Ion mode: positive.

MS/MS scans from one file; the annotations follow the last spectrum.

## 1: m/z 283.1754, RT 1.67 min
ions = [(283.1756, 100, "precursor"), (89.0590, 95, "C4H9O2+"), (133.0852, 95, "C6H13O3+"), (177.1127, 40, "C8H17O4+"), (195.1216, 9, "C8H19O5+ loss of C4H8O2"), (239.1489, 8, "C10H23O6+ loss of C2H4O"), (178.1143, 5), (90.0629, 4), (221.1380, 3), (107.0676, 3)]
## 2: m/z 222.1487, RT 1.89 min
ions = [(222.1492, 100, "precursor"), (136.1125, 42, "C9H14N+ loss of C4H6O2"), (87.0431, 7, "C4H7O2+"), (123.1197, 4), (183.1007, 3), (137.1137, 2), (151.0600, 2), (141.0905, 2, "C8H13O2+ loss of C5H7N"), (165.0922, 2), (139.0926, 2)]
## 3: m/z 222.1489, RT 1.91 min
ions = [(222.1490, 100, "precursor"), (136.1117, 33, "C9H14N+ loss of C4H6O2"), (87.0455, 5), (137.1132, 3), (187.0971, 2), (213.0587, 2), (205.1035, 2), (152.0570, 1), (178.0514, 1), (127.0835, 1)]
## 4: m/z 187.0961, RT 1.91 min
ions = [(169.0850, 100, "C9H13O3+ loss of H2O"), (123.0809, 63, "C8H11O+ loss of CH2O2 + H2O"), (151.0768, 42), (187.0954, 39, "precursor"), (141.0906, 20, "C8H13O2+ loss of CH2O2"), (154.0586, 17), (185.0796, 13), (95.0846, 12, "C7H11+ loss of C2H4O4"), (125.0619, 10), (107.0857, 8, "C8H11+ loss of CH4O4")]
## 5: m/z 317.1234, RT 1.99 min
ions = [(209.0812, 100, "C11H13O4+"), (197.0810, 76, "C10H13O4+"), (281.1011, 55, "C14H17O6+ loss of 2 H2O"), (227.0918, 51, "C11H15O5+ loss of C3H6O3"), (194.0571, 50, "C10H10O4+•"), (263.0912, 36, "C14H15O5+ loss of 3 H2O"), (182.0575, 29, "C9H10O4+•"), (167.0701, 21, "C9H11O3+"), (251.0908, 20, "C13H15O5+ loss of CH6O3"), (185.0805, 16, "C9H13O4+")]

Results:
1 (283.1754): [M+H]+, C12H26O7, OCCOCCOCCOCCOCCOCCO, Hexaethylene glycol [level 2]
2 (222.1487): Composition C13H20NO2+; not identified further.
3 (222.1489): Composition C13H20NO2+; not identified further.
4 (187.0961): Ion C9H15O4+, likely [M+H]+ of C9H14O4; structure open.
Ranked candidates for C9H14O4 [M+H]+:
- 3-(7-oxooxepan-2-yl)propanoic acid, O=C(O)CCC1CCCCC(=O)O1 (6%)
- something else (94%)
5 (317.1234): Composition C14H21O8+; not identified further.
